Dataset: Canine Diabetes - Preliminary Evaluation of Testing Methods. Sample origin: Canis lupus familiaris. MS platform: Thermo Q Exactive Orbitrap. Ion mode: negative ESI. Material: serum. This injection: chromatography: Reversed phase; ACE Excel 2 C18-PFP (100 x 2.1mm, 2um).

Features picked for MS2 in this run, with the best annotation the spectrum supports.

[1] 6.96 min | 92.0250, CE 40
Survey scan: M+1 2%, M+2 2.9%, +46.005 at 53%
65.014 100 C3HN2- (loss of HCN)
92.025 18 precursor
Result: C4H2N3-; most likely C4H3N3 as [M-H]-. No structure assigned. Likely class: Organonitrogen compounds.
Possible structures for C4H3N3 [M-H]- (probability): 0.29 2-(aminomethylidene)propanedinitrile, N#CC(C#N)=CN; 0.05 2-aminobut-2-enedinitrile, N#CC=C(N)C#N; 0.04 1H-pyrazole-4-carbonitrile, N#Cc1cn[nH]c1; 0.62 something else

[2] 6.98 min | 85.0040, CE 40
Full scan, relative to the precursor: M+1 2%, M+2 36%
85.004 100 precursor
57.993 5 CNO2- (loss of HCN)
68.001 1 C2N2O-•
Result: C2HN2O2-; most likely C2H2N2O2 as [M-H]-. No structure assigned.
Possible structures for C2H2N2O2 [M-H]- (probability): 0.50 1-cyano-N-hydroxyformamide, N#CC(=O)NO; 0.07 Furoxan, [O-][n+]1ccno1; 0.43 something else

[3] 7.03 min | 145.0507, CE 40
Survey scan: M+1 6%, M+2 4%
83.050 100 C5H7O- (loss of CH2O3)
101.061 81 C5H9O2- (loss of CO2)
145.051 36 precursor
81.034 19 C5H5O- (loss of CH2O2 + H2O)
Result: Composition C6H9O4-; not identified further. Likely class: Fatty Acyls.

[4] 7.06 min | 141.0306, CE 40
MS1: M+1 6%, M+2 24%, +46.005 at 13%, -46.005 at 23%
98.024 100 C4H4NO2- (loss of HNCO)
92.084 90
72.993 39 C2HO3- (loss of C3H4N2)
83.025 29 C3H3N2O- (loss of C2H2O2)
68.014 28 C3H2NO- (loss of C2H3NO2)
70.029 28 C3H4NO- (loss of C2HNO2)
85.029 25 C4H5O2- (loss of CN2O)
Result: Composition C5H5N2O3-; not identified further.

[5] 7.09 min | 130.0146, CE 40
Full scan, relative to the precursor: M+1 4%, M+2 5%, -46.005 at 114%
103.004 100 C3H3O4- (loss of HCN)
59.013 82 C2H3O2- (loss of C2HNO2)
61.988 46
58.029 7 C2H4NO- (loss of C2O3)
92.085 6
Result: Composition C4H4NO4-; not identified further.

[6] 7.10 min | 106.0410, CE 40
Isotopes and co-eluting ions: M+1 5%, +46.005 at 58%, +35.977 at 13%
106.041 100 precursor
65.014 18 C3HN2- (loss of C2H3N)
64.019 7 C4H2N- (loss of CH2N2)
65.998 4
79.029 3 C4H3N2- (loss of HCN)
Result: C5H4N3-; most likely C5H5N3 as [M-H]-. No structure assigned.

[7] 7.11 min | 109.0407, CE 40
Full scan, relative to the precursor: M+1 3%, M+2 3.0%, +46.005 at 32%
67.029 100 C3H3N2- (loss of C2H2O)
109.041 54 precursor
82.030 29 C4H4NO- (loss of HCN)
65.014 27 C3HN2- (loss of C2H4O)
65.998 14 C3NO- (loss of C2H5N)
79.030 11 C4H3N2- (loss of CH2O)
64.964 7
58.029 7
Result: C5H5N2O-; most likely C5H6N2O as [M-H]-. No structure assigned.
Possible structures for C5H6N2O [M-H]- (probability): 0.26 N-[(Z)-2-cyanoethenyl]acetamide, CC(=O)NC=CC#N; 0.08 N-(1-cyanoethenyl)acetamide, C=C(C#N)NC(C)=O; 0.04 1-acetylaziridine-2-carbonitrile, CC(=O)N1CC1C#N; 0.03 2-(2,5-dihydro-1,2-oxazol-3-yl)acetonitrile, N#CCC1=CCON1; 0.59 something else

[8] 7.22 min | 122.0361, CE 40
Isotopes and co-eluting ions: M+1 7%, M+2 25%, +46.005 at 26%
122.036 100 precursor
82.017 38 C3H2N2O-•
95.025 35 C4H3N2O- (loss of HCN)
68.014 24 C3H2NO- (loss of C2H2N2)
Result: C5H4N3O-; most likely C5H5N3O as [M-H]-. No structure assigned.

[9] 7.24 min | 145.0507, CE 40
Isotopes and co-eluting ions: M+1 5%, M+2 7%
101.061 100 C5H9O2- (loss of CO2)
83.050 90 C5H7O- (loss of CH2O3)
145.051 35 precursor
81.034 26 C5H5O- (loss of CH2O2 + H2O)
118.041 11
100.905 8
88.002 7
80.996 6
62.070 5
Result: Composition C6H9O4-; not identified further. Likely class: Fatty Acyls.

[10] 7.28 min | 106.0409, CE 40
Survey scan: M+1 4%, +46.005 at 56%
106.041 100 precursor
65.014 15 C3HN2- (loss of C2H3N)
64.019 10 C4H2N- (loss of CH2N2)
92.083 5
79.030 3 C4H3N2- (loss of HCN)
64.981 2
Result: C5H4N3-; most likely C5H5N3 as [M-H]-. No structure assigned.
Possible structures for C5H5N3 [M-H]- (probability): 0.06 2-(1-aminoethylidene)propanedinitrile, CC(N)=C(C#N)C#N; 0.05 CC(CC#N)=NC#N (in silico); 0.89 something else

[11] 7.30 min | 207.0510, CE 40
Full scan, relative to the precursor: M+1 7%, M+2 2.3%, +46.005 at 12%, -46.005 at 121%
83.013 100 C4H3O2-
73.029 48 C3H5O2-
118.993 29
162.983 18
161.046 17 C6H9O5- (loss of CH2O2)
75.003 14
71.014 14 C3H3O2-
92.085 13
82.030 11
Result: Composition C7H11O7-; not identified further.

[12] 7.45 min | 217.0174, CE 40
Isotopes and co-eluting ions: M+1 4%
96.960 100 HO4S-
107.050 50 C7H7O-
137.060 44 C8H9O2- (loss of SO3)
217.018 30 precursor
93.034 23 C6H5O-
137.024 21 C7H5O3- (loss of CH4O2S)
79.957 15
92.084 12
Result: C8H9O5S-; most likely C8H10O5S as [M-H]-. No structure assigned.

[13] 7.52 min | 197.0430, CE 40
129.056 100 C6H9O3- (loss of CHNaO2)
68.995 62 CH2NaO2-
61.988 46
92.085 24
112.986 20 C2H2NaO4- (loss of C5H8O)
103.977 20
96.961 19
112.956 18
142.107 10
78.958 10
Result: Composition C7H10NaO5-; not identified further. This ion alone may not settle the call.

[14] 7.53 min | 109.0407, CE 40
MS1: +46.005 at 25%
67.030 100 C3H3N2- (loss of C2H2O)
109.041 46 precursor
65.014 36 C3HN2- (loss of C2H4O)
82.030 17 C4H4NO- (loss of HCN)
68.014 16 C3H2NO- (loss of C2H3N)
58.029 13
79.030 12 C4H3N2- (loss of CH2O)
64.945 12
65.048 9
Result: C5H5N2O-; most likely C5H6N2O as [M-H]-. No structure assigned.
Possible structures for C5H6N2O [M-H]- (probability): 0.48 N-[(Z)-2-cyanoethenyl]acetamide, CC(=O)NC=CC#N; 0.08 N-(1-cyanoethenyl)acetamide, C=C(C#N)NC(C)=O; 0.04 1-acetylaziridine-2-carbonitrile, CC(=O)N1CC1C#N; 0.03 2-(2,5-dihydro-1,2-oxazol-3-yl)acetonitrile, N#CCC1=CCON1; 0.37 something else

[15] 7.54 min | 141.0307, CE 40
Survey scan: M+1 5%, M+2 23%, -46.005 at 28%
98.025 100 C4H4NO2- (loss of HNCO)
79.030 54 C4H3N2- (loss of CH2O3)
72.993 48 C2HO3- (loss of C3H4N2)
97.041 43 C4H5N2O- (loss of CO2)
83.025 40 C3H3N2O- (loss of C2H2O2)
92.085 39
Result: Composition C5H5N2O3-; not identified further.

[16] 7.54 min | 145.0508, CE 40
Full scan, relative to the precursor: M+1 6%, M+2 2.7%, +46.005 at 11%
101.061 100 C5H9O2- (loss of CO2)
145.051 17 precursor
83.050 15 C5H7O- (loss of CH2O3)
118.041 7
Result: Composition C6H9O4-; not identified further.

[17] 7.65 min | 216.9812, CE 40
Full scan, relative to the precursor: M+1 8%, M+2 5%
137.024 100 C7H5O3- (loss of SO3)
93.034 77 C6H5O-
216.981 21 precursor
144.046 16
137.061 10
108.046 8
Result: Ion formula probably C7H5O6S-.
Possible structures for C7H6O6S [M-H]- (probability): 0.11 4-Hydroxybenzoic acid sulfate, O=C(O)c1ccc(OS(=O)(=O)O)cc1; 0.10 3-Hydroxybenzoic acid sulfate, O=C(O)c1cccc(OS(=O)(=O)O)c1; 0.79 something else

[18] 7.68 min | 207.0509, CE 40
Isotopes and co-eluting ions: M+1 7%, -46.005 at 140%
83.014 100 C4H3O2-
161.046 63 C6H9O5- (loss of CH2O2)
73.029 61 C3H5O2-
118.993 38
92.084 27
59.013 22 C2H3O2-
Result: Composition C7H11O7-; not identified further.

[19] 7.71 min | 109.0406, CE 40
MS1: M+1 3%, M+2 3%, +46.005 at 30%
67.030 100 C3H3N2- (loss of C2H2O)
109.041 55 precursor
82.030 36 C4H4NO- (loss of HCN)
65.014 16 C3HN2- (loss of C2H4O)
79.030 14 C4H3N2- (loss of CH2O)
68.014 9 C3H2NO- (loss of C2H3N)
58.915 7
Result: C5H5N2O-; most likely C5H6N2O as [M-H]-. No structure assigned.
Possible structures for C5H6N2O [M-H]- (probability): 0.43 N-[(Z)-2-cyanoethenyl]acetamide, CC(=O)NC=CC#N; 0.08 N-(1-cyanoethenyl)acetamide, C=C(C#N)NC(C)=O; 0.49 something else

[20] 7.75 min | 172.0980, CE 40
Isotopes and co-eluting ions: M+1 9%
88.040 100 C3H6NO2- (loss of C5H8O)
128.878 17
144.046 16
116.072 16 C5H10NO2- (loss of C3H4O)
172.098 14 precursor
92.084 4
Result: C8H14NO3-; most likely C8H15NO3 as [M-H]-. No structure assigned. Likely class: Carboxylic acids and derivatives.

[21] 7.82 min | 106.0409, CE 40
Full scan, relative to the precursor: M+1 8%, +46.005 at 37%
106.041 100 precursor
65.014 15 C3HN2- (loss of C2H3N)
64.019 14 C4H2N- (loss of CH2N2)
92.086 4
65.998 3
92.081 3
Result: C5H4N3-; most likely C5H5N3 as [M-H]-. No structure assigned.
Possible structures for C5H5N3 [M-H]- (probability): 0.06 2-(1-aminoethylidene)propanedinitrile, CC(N)=C(C#N)C#N; 0.05 CC(CC#N)=NC#N (in silico); 0.89 something else

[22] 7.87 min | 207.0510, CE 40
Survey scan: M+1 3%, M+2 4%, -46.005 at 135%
83.014 100 C4H3O2-
161.045 38 C6H9O5- (loss of CH2O2)
73.029 35 C3H5O2-
118.993 22
92.081 17
122.940 15
71.013 15 C3H3O2-
Result: Composition C7H11O7-; not identified further.

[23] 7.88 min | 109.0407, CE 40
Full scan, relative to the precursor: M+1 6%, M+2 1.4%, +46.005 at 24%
67.029 100 C3H3N2- (loss of C2H2O)
109.041 37 precursor
82.030 23 C4H4NO- (loss of HCN)
65.014 23 C3HN2- (loss of C2H4O)
54.993 9
Result: C5H5N2O-; most likely C5H6N2O as [M-H]-. No structure assigned.
Possible structures for C5H6N2O [M-H]- (probability): 0.43 N-[(Z)-2-cyanoethenyl]acetamide, CC(=O)NC=CC#N; 0.08 N-(1-cyanoethenyl)acetamide, C=C(C#N)NC(C)=O; 0.49 something else

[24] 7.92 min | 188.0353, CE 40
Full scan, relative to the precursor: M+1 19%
144.046 100 C9H6NO- (loss of CO2)
100.954 16
144.923 6
132.918 4
103.921 4
Result: C10H6NO3-; most likely C10H7NO3 as [M-H]-. No structure assigned.
Possible structures for C10H7NO3 [M-H]- (probability): 0.17 Kynurenic acid, O=C(O)c1cc(=O)c2ccccc2[nH]1; 0.06 alpha-cyano-4-hydroxycinnamic acid, N#CC(=Cc1ccc(O)cc1)C(=O)O; 0.03 2-cyano-3-(3-hydroxyphenyl)-2-propenoic acid, N#CC(=Cc1cccc(O)c1)C(=O)O; 0.74 something else

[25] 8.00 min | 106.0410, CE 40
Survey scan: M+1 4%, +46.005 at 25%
106.041 100 precursor
65.014 14 C3HN2- (loss of C2H3N)
64.019 6 C4H2N- (loss of CH2N2)
63.091 3
Result: C5H4N3-; most likely C5H5N3 as [M-H]-. No structure assigned.

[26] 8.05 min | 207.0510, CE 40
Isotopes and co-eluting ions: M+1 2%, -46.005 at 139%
83.013 100 C4H3O2-
161.046 90 C6H9O5- (loss of CH2O2)
73.029 75 C3H5O2-
59.013 39 C2H3O2-
130.087 27
172.098 24
118.993 21
131.035 19 C5H7O4- (loss of C2H4O3)
71.013 19 C3H3O2-
78.043 15
Result: Composition C7H11O7-; not identified further.

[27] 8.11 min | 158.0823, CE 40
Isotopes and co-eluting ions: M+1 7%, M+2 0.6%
158.082 100 precursor
114.092 31 C6H12NO- (loss of CO2)
130.984 15
102.988 14
130.087 12 C6H12NO2- (loss of CO)
92.082 4
Result: C7H12NO3-; most likely C7H13NO3 as [M-H]-. No structure assigned.
Possible structures for C7H13NO3 [M-H]- (probability): 0.18 3-amino-5-methyl-2-oxohexanoic acid, CC(C)CC(N)C(=O)C(=O)O; 0.16 2-formamido-4-methylpentanoic acid, CC(C)CC(NC=O)C(=O)O; 0.06 2-formamido-3-methylpentanoic acid, CCC(C)C(NC=O)C(=O)O; 0.06 3-amino-4-methyl-2-oxohexanoic acid, CCC(C)C(N)C(=O)C(=O)O; 0.06 2-(2-methylbutylamino)-2-oxoacetic acid, CCC(C)CNC(=O)C(=O)O; 0.48 something else

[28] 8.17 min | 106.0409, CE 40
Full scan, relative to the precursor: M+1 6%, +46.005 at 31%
106.041 100 precursor
65.014 13 C3HN2- (loss of C2H3N)
64.019 7 C4H2N- (loss of CH2N2)
92.087 5
79.030 4 C4H3N2- (loss of HCN)
92.082 4
92.104 3
Result: C5H4N3-; most likely C5H5N3 as [M-H]-. No structure assigned.
Possible structures for C5H5N3 [M-H]- (probability): 0.06 2-(1-aminoethylidene)propanedinitrile, CC(N)=C(C#N)C#N; 0.05 CC(CC#N)=NC#N (in silico); 0.89 something else

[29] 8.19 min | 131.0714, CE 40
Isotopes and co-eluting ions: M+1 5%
85.065 100 C5H9O- (loss of CH2O2)
131.071 50 precursor
61.988 12
92.083 9
69.035 6 C4H5O- (loss of C2H6O2)
Result: Composition C6H11O3-; not identified further.
